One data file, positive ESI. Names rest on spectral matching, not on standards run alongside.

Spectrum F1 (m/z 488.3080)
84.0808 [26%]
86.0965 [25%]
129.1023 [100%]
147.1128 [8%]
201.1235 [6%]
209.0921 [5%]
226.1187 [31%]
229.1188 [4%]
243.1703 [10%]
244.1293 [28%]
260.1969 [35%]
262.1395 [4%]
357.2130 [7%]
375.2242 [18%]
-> C22H42N5O7+; most likely C22H41N5O7 as [M+H]+. No structure assigned. Estimated probability 1.00. Elutes at 3.2 min.

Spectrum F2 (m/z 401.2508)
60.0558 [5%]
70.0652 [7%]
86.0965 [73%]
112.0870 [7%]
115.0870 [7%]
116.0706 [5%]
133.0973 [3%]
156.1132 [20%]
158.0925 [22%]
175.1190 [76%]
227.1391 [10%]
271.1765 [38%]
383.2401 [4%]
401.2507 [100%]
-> C17H33N6O5+; most likely C17H32N6O5 as [M+H]+. No structure assigned. Estimated probability 0.99. Elutes at 3.2 min.

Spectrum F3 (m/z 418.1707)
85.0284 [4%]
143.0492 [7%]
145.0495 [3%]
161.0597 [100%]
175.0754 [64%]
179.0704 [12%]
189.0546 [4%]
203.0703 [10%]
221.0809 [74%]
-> C18H28NO10+; most likely C18H24O10 as [M+NH4]+. No structure assigned. Estimated probability 0.98. Elutes at 3.2 min.

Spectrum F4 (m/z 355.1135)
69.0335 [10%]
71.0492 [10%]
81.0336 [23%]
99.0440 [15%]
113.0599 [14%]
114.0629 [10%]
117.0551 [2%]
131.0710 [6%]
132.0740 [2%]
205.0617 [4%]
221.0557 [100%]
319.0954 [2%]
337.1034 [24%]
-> C15H19N2O8+; most likely C15H18N2O8 as [M+H]+. No structure assigned. Class: Diazanaphthalenes. Estimated probability 0.87. Elutes at 3.2 min.

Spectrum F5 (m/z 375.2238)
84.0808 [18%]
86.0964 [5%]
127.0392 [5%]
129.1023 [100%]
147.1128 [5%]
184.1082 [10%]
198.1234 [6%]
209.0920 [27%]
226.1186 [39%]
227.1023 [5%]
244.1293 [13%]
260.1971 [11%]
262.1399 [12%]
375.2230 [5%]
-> Composition C16H31N4O6+; not identified further. Estimated probability 0.99. Elutes at 3.2 min.

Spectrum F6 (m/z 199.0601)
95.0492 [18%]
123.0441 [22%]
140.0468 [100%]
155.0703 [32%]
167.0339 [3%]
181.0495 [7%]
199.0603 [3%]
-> Level 2: Syringic acid | C9H10O5 | [M+H]+ | COc1cc(C(=O)O)cc(OC)c1O. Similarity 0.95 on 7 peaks. Elutes at 3.1 min.

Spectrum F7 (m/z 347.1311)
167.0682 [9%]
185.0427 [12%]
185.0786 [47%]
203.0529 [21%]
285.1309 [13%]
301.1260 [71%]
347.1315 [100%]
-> C13H24NaO9+; most likely C13H24O9 as [M+Na]+. No structure assigned. Estimated probability 0.98. Elutes at 3.2 min.
Candidates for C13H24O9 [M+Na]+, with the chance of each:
- 11% O=C(O)C(O)CCCCCOC1OC(CO)C(O)C(O)C1O (in silico)
- 89% not listed

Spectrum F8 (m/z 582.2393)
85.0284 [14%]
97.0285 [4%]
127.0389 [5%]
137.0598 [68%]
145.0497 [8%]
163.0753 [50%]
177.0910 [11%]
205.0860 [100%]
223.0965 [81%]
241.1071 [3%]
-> C24H40NO15+; most likely C24H36O15 as [M+NH4]+. No structure assigned. Estimated probability 0.99. Elutes at 3.2 min.

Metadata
Organism: Arabidopsis thaliana
MS platform: Q Exactive
Study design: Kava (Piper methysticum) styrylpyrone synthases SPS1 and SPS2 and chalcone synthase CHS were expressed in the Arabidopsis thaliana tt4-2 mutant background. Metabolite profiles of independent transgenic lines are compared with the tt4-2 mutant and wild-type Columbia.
Genotype: tt4-2 mutant expressing kava SPS1
Dataset: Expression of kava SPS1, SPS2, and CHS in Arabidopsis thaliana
